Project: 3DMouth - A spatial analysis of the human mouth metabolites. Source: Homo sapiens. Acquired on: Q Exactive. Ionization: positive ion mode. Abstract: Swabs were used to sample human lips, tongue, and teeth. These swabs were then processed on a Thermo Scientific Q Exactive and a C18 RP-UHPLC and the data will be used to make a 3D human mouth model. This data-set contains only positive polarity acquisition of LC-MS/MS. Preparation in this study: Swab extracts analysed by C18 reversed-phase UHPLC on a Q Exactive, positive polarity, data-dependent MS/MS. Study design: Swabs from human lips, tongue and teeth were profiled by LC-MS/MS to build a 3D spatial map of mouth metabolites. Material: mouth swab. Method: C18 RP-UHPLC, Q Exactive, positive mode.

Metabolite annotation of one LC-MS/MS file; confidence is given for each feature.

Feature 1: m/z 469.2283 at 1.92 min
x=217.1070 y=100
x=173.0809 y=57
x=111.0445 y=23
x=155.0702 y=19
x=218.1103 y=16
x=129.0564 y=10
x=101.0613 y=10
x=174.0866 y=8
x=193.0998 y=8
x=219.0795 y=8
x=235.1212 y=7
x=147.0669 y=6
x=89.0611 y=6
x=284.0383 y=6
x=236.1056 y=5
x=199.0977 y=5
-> Assigned ions: 217.1070 C10H17O5+, 111.0445 C6H7O2+. Ion formula C20H37O12+; adduct and structure open. Estimated probability 0.96.

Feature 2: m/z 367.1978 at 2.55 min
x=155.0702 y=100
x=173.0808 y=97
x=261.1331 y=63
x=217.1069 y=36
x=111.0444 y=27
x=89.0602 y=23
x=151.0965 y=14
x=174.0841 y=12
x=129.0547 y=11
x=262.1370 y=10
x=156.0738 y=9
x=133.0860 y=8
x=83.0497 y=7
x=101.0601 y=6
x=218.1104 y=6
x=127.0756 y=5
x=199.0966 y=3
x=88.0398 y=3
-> Peaks explained: 261.1331 C12H21O6+, 217.1069 C10H17O5+, 111.0444 C6H7O2+. Ion C16H31O9+, likely [M+H]+ of C16H30O9; structure open. Estimated probability 1.00.
Possible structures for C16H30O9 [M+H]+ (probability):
- O=C(O)CCCCC(=O)OCCOCCOCCOCCOCCO (16%)
- O=C(CCCCC(=O)OCCOCCOCCO)OCCOCCO (in silico) (6%)
- other (78%)

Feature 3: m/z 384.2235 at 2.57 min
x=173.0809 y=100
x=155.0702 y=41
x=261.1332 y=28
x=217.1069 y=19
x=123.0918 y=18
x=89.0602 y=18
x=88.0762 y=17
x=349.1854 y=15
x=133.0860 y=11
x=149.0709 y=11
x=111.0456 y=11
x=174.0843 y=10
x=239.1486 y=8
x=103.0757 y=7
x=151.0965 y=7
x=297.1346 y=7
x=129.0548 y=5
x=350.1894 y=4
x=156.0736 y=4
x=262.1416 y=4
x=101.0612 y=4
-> Main product ions: 349.1854 C16H29O8+, 239.1486 C10H23O6+, 151.0965 C6H15O4+, 111.0456 C6H7O2+, 103.0757 C5H11O2+, 89.0602 C4H9O2+. Ion C16H34NO9+, likely [M+NH4]+ of C16H30O9; structure open. Estimated probability 0.96.
Possible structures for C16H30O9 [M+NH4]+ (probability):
- O=C(O)CCCCC(=O)OCCOCCOCCOCCOCCO (52%)
- other (48%)

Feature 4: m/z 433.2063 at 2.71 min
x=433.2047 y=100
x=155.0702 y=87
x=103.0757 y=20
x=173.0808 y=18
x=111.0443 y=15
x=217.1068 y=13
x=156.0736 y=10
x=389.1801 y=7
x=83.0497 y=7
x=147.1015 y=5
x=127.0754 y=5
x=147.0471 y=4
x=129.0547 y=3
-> Ion C18H34NaO10+, likely [M+Na]+ of C18H34O10; structure open. Another ion of the same compound would help confirm this. Estimated probability 0.91.

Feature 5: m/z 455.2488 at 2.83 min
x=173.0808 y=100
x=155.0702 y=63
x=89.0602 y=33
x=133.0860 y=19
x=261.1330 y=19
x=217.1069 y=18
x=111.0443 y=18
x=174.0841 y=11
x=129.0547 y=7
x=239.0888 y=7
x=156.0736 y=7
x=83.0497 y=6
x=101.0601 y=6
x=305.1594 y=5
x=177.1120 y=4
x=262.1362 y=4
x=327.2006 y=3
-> Peaks explained: 261.1330 C12H21O6+, 217.1069 C10H17O5+, 129.0547 C6H9O3+, 111.0443 C6H7O2+, 89.0602 C4H9O2+, 83.0497 C5H7O+. Ion C20H39O11+, likely [M+H]+ of C20H38O11; structure open. Estimated probability 0.98.
Possible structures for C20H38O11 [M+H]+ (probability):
- O=C(O)CCCCC(=O)OCCOCCOCCOCCOCCOCCOCCO (43%)
- other (57%)

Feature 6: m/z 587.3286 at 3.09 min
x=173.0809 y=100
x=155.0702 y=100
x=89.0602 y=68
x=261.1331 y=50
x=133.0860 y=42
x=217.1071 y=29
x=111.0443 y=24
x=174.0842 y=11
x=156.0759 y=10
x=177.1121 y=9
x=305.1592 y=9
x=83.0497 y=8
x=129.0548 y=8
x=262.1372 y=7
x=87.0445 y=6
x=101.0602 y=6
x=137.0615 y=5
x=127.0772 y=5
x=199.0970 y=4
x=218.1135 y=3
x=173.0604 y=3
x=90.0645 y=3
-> Fragments: 261.1331 C12H21O6+, 217.1071 C10H17O5+, 89.0602 C4H9O2+. Ion formula C26H51O14+; adduct and structure open. Estimated probability 0.99.

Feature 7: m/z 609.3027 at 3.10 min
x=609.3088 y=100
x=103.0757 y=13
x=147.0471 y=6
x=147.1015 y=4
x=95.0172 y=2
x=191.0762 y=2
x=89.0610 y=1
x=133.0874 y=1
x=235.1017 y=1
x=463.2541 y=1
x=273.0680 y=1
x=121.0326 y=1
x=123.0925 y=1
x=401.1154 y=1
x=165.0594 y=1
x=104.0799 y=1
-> Ion C26H50NaO14+, likely [M+Na]+ of C26H50O14; structure open. Another ion of the same compound would help confirm this. Estimated probability 0.91.

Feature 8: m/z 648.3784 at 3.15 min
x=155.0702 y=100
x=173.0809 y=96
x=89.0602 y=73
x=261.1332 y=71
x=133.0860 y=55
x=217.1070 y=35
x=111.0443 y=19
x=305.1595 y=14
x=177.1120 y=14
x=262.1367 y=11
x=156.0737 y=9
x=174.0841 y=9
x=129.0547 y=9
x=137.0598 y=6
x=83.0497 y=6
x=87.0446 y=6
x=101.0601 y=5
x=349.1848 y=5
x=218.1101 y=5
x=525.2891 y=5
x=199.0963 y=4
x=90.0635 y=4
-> Assigned ions: 261.1332 C12H21O6+, 217.1070 C10H17O5+, 89.0602 C4H9O2+. Ion C28H58NO15+, likely [M+NH4]+ of C28H54O15; structure open. Estimated probability 0.98.
Possible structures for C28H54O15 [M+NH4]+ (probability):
- O=C(O)CCCCC(=O)OCCOCCOCCOCCOCCOCCOCCOCCOCCOCCOCCO (43%)
- other (57%)

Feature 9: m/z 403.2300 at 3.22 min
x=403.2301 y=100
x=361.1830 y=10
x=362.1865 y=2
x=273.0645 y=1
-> Ion C18H36NaO8+, likely [M+Na]+ of C18H36O8; structure open. Class: Organooxygen compounds. Another ion of the same compound would help confirm this. Estimated probability 0.90.

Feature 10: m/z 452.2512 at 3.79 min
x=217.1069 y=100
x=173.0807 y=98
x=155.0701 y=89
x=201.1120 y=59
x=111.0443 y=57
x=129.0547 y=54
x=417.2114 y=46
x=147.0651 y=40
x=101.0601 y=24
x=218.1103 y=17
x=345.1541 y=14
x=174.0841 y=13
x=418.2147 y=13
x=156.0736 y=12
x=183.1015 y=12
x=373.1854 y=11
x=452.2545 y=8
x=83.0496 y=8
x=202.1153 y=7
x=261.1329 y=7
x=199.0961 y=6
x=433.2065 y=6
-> Fragment formulas: 217.1069 C10H17O5+, 201.1120 C10H17O4+, 129.0547 C6H9O3+, 111.0443 C6H7O2+. Ion C20H38NO10+, likely [M+NH4]+ of C20H34O10; structure open. Class: Carboxylic acids and derivatives. Estimated probability 0.97.

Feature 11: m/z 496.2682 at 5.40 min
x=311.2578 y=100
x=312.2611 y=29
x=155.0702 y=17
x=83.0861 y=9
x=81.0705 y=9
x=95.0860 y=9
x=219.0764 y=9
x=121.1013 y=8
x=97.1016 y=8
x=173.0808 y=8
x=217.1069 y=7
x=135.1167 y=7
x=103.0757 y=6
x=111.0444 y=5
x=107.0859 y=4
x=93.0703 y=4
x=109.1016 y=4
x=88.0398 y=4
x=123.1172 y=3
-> Fragment formulas: 311.2578 C19H35O3+, 95.0860 C7H11+, 83.0861 C6H11+, 81.0705 C6H9+. Ion formula C22H43NO9P+; adduct and structure open. Class: Glycerophospholipids. Estimated probability 1.00.

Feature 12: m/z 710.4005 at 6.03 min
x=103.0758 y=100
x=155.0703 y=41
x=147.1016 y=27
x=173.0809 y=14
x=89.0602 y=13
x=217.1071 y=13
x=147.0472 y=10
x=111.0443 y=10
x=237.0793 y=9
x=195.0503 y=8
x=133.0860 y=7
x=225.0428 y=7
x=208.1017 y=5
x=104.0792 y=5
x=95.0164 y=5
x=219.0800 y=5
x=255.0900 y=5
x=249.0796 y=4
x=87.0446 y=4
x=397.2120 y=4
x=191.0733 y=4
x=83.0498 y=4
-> Fragment formulas: 147.0472 C4H5F2N4+, 103.0758 C5H11O2+. Ion C41H50F2N7O2+; neutral C41H49F2N7O2, RDBE 20; structure open.

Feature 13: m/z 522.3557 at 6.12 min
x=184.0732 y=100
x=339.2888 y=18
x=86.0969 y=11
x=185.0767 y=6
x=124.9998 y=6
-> Fragments: 339.2888 C21H39O3+, 184.0732 C5H15NO4P+, 124.9998 C2H6O4P+, 86.0969 C5H12N+. Ion formula C26H53NO7P+; adduct and structure open. Estimated probability 1.00.
